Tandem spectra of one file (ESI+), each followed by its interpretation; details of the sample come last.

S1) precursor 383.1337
202.078:85 231.102:35[C14H15O3+] 259.096:46[C15H15O4+] 277.107:36[C15H17O5+] 287.128:39[C17H19O4+ (CH4O5 lost)] 305.102:52[C16H17O6+ (C2H6O3 lost)] 319.118:39[C17H19O6+ (CH2O2 + H2O lost)] 337.129:44[C17H21O7+ (CH2O2 lost)] 365.123:45[C18H21O8+ (H2O lost)] 383.132:100[precursor]
-> Ion formula C18H23O9+; adduct and structure open. Retention time: 4.4 min.

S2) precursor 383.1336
202.078:88 259.096:51[C15H15O4+] 273.112:48[C16H17O4+] 287.092:47[C16H15O5+ (C2H8O4 lost)] 305.103:59[C16H17O6+ (C2H6O3 lost)] 319.118:60[C17H19O6+ (CH2O2 + H2O lost)] 337.128:56[C17H21O7+ (CH2O2 lost)] 347.113:54[C18H19O7+ (2 H2O lost)] 365.123:60[C18H21O8+ (H2O lost)] 383.132:100[precursor]
-> Ion C18H23O9+, likely [M+H]+ of C18H22O9; structure open. Retention time: 4.0 min.

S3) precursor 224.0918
122.060:9[C7H8NO+] 136.076:21[C8H10NO+ (C3H4O3 lost)] 164.071:34[C9H10NO2+ (C2H4O2 lost)] 164.107:12 168.102:10[C9H14NO2+ (C2O2 lost)] 192.066:54[C10H10NO3+ (CH4O lost)] 196.097:52[C10H14NO3+ (CO lost)] 202.078:21 206.118:11 224.092:100[precursor]
-> Ion formula C11H14NO4+; adduct and structure open. Retention time: 4.4 min.

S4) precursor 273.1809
111.044:15[C6H7O2+] 114.091:100[C6H12NO+] 115.075:6[C6H11O2+] 136.076:11[C8H10NO+] 202.078:17 224.128:8[C12H18NO3+ (CH7NO lost)] 227.107:7 241.155:18[C12H21N2O3+ (CH4O lost)] 245.128:8 273.181:12[precursor]
-> Ion C13H25N2O4+, likely [M+H]+ of C13H24N2O4; structure open. Likely class: Fatty Acyls. Retention time: 3.6 min.

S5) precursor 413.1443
202.078:100 271.097:26[C16H15O4+] 289.107:31[C16H17O5+] 303.123:27[C17H19O5+] 317.102:28[C17H17O6+ (C2H8O4 lost)] 335.113:39[C17H19O7+ (C2H6O3 lost)] 349.128:27[C18H21O7+ (CH2O2 + H2O lost)] 363.107:31[C18H19O8+ (CH6O2 lost)] 377.123:25[C19H21O8+ (2 H2O lost)] 413.144:48[precursor]
-> Ion C19H25O10+, likely [M+H]+ of C19H24O10; structure open. Retention time: 4.6 min.

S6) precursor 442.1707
202.078:100 301.107:31[C17H17O5+] 347.113:33[C18H19O7+ (C2H9NO3 lost)] 361.128:49[C19H21O7+ (CH7NO3 lost)] 379.139:39[C19H23O8+ (CH5NO2 lost)] 389.123:48[C20H21O8+ (2 H2O + NH3 lost)] 407.134:90[C20H23O9+ (H2O + NH3 lost)] 407.170:38 425.144:45[C20H25O10+ (NH3 lost)] 442.170:39[precursor]
-> Ion formula C20H28NO10+; adduct and structure open. Retention time: 4.1 min.

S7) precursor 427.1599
202.078:100 257.117:22[C16H17O3+] 289.107:27[C16H17O5+] 303.123:28[C17H19O5+] 331.117:31[C18H19O6+ (C2H8O4 lost)] 345.133:21[C19H21O6+ (CH6O4 lost)] 349.128:31[C18H21O7+ (C2H6O3 lost)] 377.123:30[C19H21O8+ (CH6O2 lost)] 409.149:28[C20H25O9+ (H2O lost)] 427.157:35[precursor]
-> Ion formula C20H27O10+; adduct and structure open. Retention time: 4.5 min.

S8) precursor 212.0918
84.081:27[C5H10N+] 124.076:39[C7H10NO+ (C3H4O3 lost)] 152.071:40[C8H10NO2+ (C2H4O2 lost)] 152.107:23 156.102:23[C8H14NO2+ (C2O2 lost)] 180.102:24 184.097:100[C9H14NO3+ (CO lost)] 194.118:30 202.078:55 212.092:86[precursor]
-> Ion formula C10H14NO4+; adduct and structure open. Retention time: 4.5 min.

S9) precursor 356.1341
202.078:49 278.102:27[C14H16NO5+ (C2H6O3 lost)] 292.118:25[C15H18NO5+ (CH2O2 + H2O lost)] 296.113:28[C14H18NO6+ (C2H4O2 lost)] 306.097:27[C15H16NO6+ (CH6O2 lost)] 321.133:26 324.108:29[C15H18NO7+ (CH4O lost)] 338.123:54[C16H20NO7+ (H2O lost)] 339.144:24 356.134:100[precursor]
-> The ion is best explained as C16H22NO8+. Retention time: 3.6 min.

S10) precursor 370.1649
58.065:4[C3H8N+] 202.078:17 268.133:4[C17H18NO2+] 307.118:5 328.154:5[C19H22NO4+ (C2H2O lost)] 335.113:7 335.149:5 352.138:5 353.123:6 370.165:100[precursor]
-> Diacetylmorphine (Heroin), CC(=O)Oc1ccc2c3c1OC1C(OC(C)=O)C=CC4C(C2)N(C)CCC341 or a close isomer (C21H23NO5, [M+H]+). Retention time: 4.4 min.
Structure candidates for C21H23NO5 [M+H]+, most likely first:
  Diacetylmorphine (Heroin), CC(=O)Oc1ccc2c3c1OC1C(OC(C)=O)C=CC4C(C2)N(C)CCC341: 0.12
  none of these: 0.88

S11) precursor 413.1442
86.096:25 202.078:100 229.085:23[C14H13O3+] 271.096:27[C16H15O4+] 289.107:35[C16H17O5+] 303.123:26[C17H19O5+] 331.118:28[C18H19O6+ (CH6O4 lost)] 349.128:37[C18H21O7+ (CH2O2 + H2O lost)] 377.123:32[C19H21O8+ (2 H2O lost)] 413.139:33
-> C19H25O10+ fits the precursor and fragments; [M+H]+ of C19H24O10. Structure not assigned. Retention time: 3.6 min.

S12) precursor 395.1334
202.078:84 271.097:31[C16H15O4+] 285.112:28[C17H17O4+] 289.107:33[C16H17O5+] 317.102:31[C17H17O6+ (C2H6O3 lost)] 331.118:36[C18H19O6+ (CH2O2 + H2O lost)] 349.128:43[C18H21O7+ (CH2O2 lost)] 363.119:30 377.122:38[C19H21O8+ (H2O lost)] 395.132:100[precursor]
-> Ion formula C19H23O9+; adduct and structure open. Retention time: 4.1 min.

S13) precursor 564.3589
86.096:5 87.044:14[C4H7O2+] 89.060:100[C4H9O2+] 130.086:5 131.070:5[C6H11O3+] 133.086:72[C6H13O3+] 177.112:19[C8H17O4+] 202.078:18 221.138:4 547.333:10[C24H51O13+ (NH3 lost)]
-> Ion formula C24H54NO13+; adduct and structure open. Likely class: Organooxygen compounds. Retention time: 4.0 min.

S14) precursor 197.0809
55.018:13[C3H3O+] 79.054:25[C6H7+] 107.049:14[C7H7O+ (C3H6O3 lost)] 109.065:18[C7H9O+ (C3H4O3 lost)] 123.080:41 133.065:12[C9H9O+ (CH2O2 + H2O lost)] 137.060:60[C8H9O2+ (C2H4O2 lost)] 151.075:100[C9H11O2+ (CH2O2 lost)] 169.086:69[C9H13O3+ (CO lost)] 179.070:24[C10H11O3+ (H2O lost)]
-> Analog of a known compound (CC(C(=O)O)=C1CCC2(C)CCC(=O)C(C)C2C1=O); mass difference -68.0626, -C5H8. That gives C10H12O4 ([M+H]+). The scaffold is a hypothesis. Retention time: 4.2 min.

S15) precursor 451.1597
202.078:64 313.107:15[C18H17O5+] 327.123:24[C19H19O5+] 373.128:22[C20H21O7+ (C2H6O3 lost)] 387.143:18[C21H23O7+ (CH2O2 + H2O lost)] 405.153:19[C21H25O8+ (CH2O2 lost)] 415.138:16[C22H23O8+ (2 H2O lost)] 419.147:15 433.147:21 451.158:100[precursor]
-> Ion formula C22H27O10+; adduct and structure open. Retention time: 4.6 min.

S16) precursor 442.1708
202.078:100 347.113:29[C18H19O7+ (C2H9NO3 lost)] 361.128:39[C19H21O7+ (CH7NO3 lost)] 379.139:39[C19H23O8+ (CH5NO2 lost)] 389.123:27[C20H21O8+ (2 H2O + NH3 lost)] 389.159:27 393.118:22[C19H21O9+ (CH7NO lost)] 407.134:59[C20H23O9+ (H2O + NH3 lost)] 407.170:37 425.144:38[C20H25O10+ (NH3 lost)]
-> Ion formula C20H28NO10+; adduct and structure open. Retention time: 4.6 min.

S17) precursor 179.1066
91.054:7[C7H7+ (C4H8O2 lost)] 105.070:10[C8H9+ (C3H6O2 lost)] 107.085:15[C8H11+ (C3H4O2 lost)] 119.085:14[C9H11+ (C2H4O2 lost)] 133.101:30[C10H13+ (CH2O2 lost)] 137.096:17[C9H13O+ (C2H2O lost)] 151.075:9[C9H11O2+ (C2H4 lost)] 151.112:12[C10H15O+ (CO lost)] 161.096:20[C11H13O+ (H2O lost)] 179.107:100[precursor]
-> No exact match. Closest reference: Dihydrojasmonic Acid, CCCCCC1C(=O)CCC1CC(=O)O ([M+H-2H2O]+ 177.1274), shifted by +1.9793 (+O -CH2). That gives C11H15O2+. The formula is firmer than the structure. Retention time: 4.7 min.

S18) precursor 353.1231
201.091:36[C13H13O2+] 202.078:69 247.096:40[C14H15O4+] 275.091:38[C15H15O5+ (C2H6O3 lost)] 289.107:49[C16H17O5+ (CH2O2 + H2O lost)] 307.118:43[C16H19O6+ (CH2O2 lost)] 321.144:55 335.112:52[C17H19O7+ (H2O lost)] 335.160:38 353.122:100[precursor]
-> Ion C17H21O8+, likely [M+H]+ of C17H20O8; structure open. Retention time: 3.9 min.

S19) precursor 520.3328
59.049:5[C3H7O+] 70.065:4 86.096:5 87.044:11[C4H7O2+] 89.060:100[C4H9O2+] 130.086:5 133.086:69[C6H13O3+] 177.112:21[C8H17O4+] 202.078:14 503.306:12[C22H47O12+ (NH3 lost)]
-> Ion formula C22H50NO12+; adduct and structure open. Likely class: Organooxygen compounds. Retention time: 3.9 min.

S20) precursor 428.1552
202.078:100 347.113:39[C18H19O7+ (CH7NO3 lost)] 365.123:31[C18H21O8+ (CH5NO2 lost)] 375.108:32[C19H19O8+ (2 H2O + NH3 lost)] 375.144:30 393.118:80[C19H21O9+ (H2O + NH3 lost)] 393.154:38 410.145:31[C19H24NO9+ (H2O lost)] 411.128:38[C19H23O10+ (NH3 lost)] 428.154:25[precursor]
-> Ion formula C19H26NO10+; adduct and structure open. Retention time: 3.5 min.

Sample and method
Source given for the study: environmental samples
Run details: extract: PPL solid-phase extraction; material: marine dissolved organic matter, PPL extract; method: laboratory 19
Data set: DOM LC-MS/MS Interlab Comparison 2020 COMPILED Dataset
